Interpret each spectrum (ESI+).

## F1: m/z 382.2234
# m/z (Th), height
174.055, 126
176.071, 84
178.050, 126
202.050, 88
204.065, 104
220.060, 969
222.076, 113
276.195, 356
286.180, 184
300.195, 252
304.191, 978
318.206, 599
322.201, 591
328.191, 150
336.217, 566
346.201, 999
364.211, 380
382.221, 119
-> Peaks explained: 346.201 C20H28NO4+, 336.217 C19H30NO4+, 322.201 C18H28NO4+, 318.206 C19H28NO3+, 304.191 C18H26NO3+, 276.195 C17H26NO2+. Likely formula C20H31NO6 ([M+H]+, ion C20H32NO6+). It comes off at 61.5 min.

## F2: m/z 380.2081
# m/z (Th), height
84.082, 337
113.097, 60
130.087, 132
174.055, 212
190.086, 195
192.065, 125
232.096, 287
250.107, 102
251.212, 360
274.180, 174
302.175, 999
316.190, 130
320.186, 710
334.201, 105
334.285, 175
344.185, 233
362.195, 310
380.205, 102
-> Likely formula C20H29NO6 ([M+H]+, ion C20H30NO6+). It comes off at 61.6 min.

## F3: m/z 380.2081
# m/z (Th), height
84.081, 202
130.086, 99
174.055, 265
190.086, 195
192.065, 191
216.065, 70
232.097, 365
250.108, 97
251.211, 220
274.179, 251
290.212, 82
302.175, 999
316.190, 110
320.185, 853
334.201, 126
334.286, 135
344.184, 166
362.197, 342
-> Likely formula C20H29NO6 ([M+H]+, ion C20H30NO6+). It comes off at 61.5 min.

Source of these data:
Source: Streptomyces coelicolor
Instrument: Diones UltiMate 3000
Preparation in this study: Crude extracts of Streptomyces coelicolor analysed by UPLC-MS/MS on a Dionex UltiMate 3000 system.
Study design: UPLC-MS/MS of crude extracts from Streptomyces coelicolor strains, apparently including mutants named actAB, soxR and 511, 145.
Title: Streptomyces data August 2019
